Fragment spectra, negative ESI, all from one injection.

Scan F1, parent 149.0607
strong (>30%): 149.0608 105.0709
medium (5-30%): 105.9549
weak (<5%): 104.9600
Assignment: C9H9O2-; most likely C9H10O2 as [M-H]-. No structure assigned. Confidence 0.90. Eluted at 338 s.
Fragment ions: 149.0608 = C9H9O2- precursor; 105.0709 = C8H9- (CO2 lost)

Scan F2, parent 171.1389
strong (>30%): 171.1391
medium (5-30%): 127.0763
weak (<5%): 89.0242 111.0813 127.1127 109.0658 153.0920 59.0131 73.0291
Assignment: C10H19O2-; most likely C10H20O2 as [M-H]-. No structure assigned. Confidence 0.97. Eluted at 331 s.
Fragment ions: 171.1391 = C10H19O2- precursor; 127.1127 = C8H15O- (C2H4O lost); 127.0763 = C7H11O2- (C3H8 lost); 111.0813 = C7H11O- (C3H8O lost); 109.0658 = C7H9O- (C3H10O lost); 73.0291 = C3H5O2- (C7H14 lost); 59.0131 = C2H3O2-

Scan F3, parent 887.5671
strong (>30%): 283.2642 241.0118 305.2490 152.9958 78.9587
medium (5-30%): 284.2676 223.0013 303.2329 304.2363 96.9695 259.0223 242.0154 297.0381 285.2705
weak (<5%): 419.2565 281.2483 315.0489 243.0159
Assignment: phosphatidylinositol; PI 18:0_20:3; C47H85O13P; [M-H]-. Eluted at 335 s.
Fragment ions: 419.2565 = C21H40O6P-; 315.0489 = C9H16O10P-; 305.2490 = C20H33O2-; 303.2329 = C20H31O2-; 297.0381 = C9H14O9P-; 283.2642 = C18H35O2-; 281.2483 = C18H33O2-; 259.0223 = C6H12O9P-; 241.0118 = C6H10O8P-; 223.0013 = C6H8O7P-; 152.9958 = C3H6O5P-; 96.9695 = H2O4P-; 78.9587 = O3P-

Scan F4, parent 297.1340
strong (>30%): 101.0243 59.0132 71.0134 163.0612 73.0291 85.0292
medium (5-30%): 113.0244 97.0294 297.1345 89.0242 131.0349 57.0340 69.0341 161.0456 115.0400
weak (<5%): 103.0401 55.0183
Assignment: C15H21O6-; most likely C15H22O6 as [M-H]-. No structure assigned. Confidence 0.99. Eluted at 333 s.
Fragment ions: 297.1345 = C15H21O6- precursor; 163.0612 = C6H11O5-; 161.0456 = C6H9O5-; 131.0349 = C5H7O4-; 115.0400 = C5H7O3-; 113.0244 = C5H5O3-; 103.0401 = C4H7O3-; 101.0243 = C4H5O3-; 97.0294 = C5H5O2-; 89.0242 = C3H5O3-; 85.0292 = C4H5O2-; 73.0291 = C3H5O2-; 71.0134 = C3H3O2-; 69.0341 = C4H5O-; 59.0132 = C2H3O2-; 57.0340 = C3H5O-; 55.0183 = C3H3O-

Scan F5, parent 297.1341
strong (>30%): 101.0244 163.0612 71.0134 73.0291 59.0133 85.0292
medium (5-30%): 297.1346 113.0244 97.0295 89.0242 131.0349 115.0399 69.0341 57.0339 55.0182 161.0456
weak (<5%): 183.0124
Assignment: C15H21O6-; most likely C15H22O6 as [M-H]-. No structure assigned. Confidence 0.99. Eluted at 340 s.
Fragment ions: 297.1346 = C15H21O6- precursor; 163.0612 = C6H11O5-; 161.0456 = C6H9O5-; 131.0349 = C5H7O4-; 115.0399 = C5H7O3-; 113.0244 = C5H5O3-; 101.0244 = C4H5O3-; 97.0295 = C5H5O2-; 89.0242 = C3H5O3-; 85.0292 = C4H5O2-; 73.0291 = C3H5O2-; 71.0134 = C3H3O2-; 69.0341 = C4H5O-; 59.0133 = C2H3O2-; 57.0339 = C3H5O-; 55.0182 = C3H3O-

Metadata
Organism: Mus musculus
Acquired on: Thermo Exactive Plus Orbitrap
Time: 9 h
Method: HILIC, negative mode
Treatment: cystine starvation plus LPS
Material: bone marrow-derived macrophages
Genotype: wild type
This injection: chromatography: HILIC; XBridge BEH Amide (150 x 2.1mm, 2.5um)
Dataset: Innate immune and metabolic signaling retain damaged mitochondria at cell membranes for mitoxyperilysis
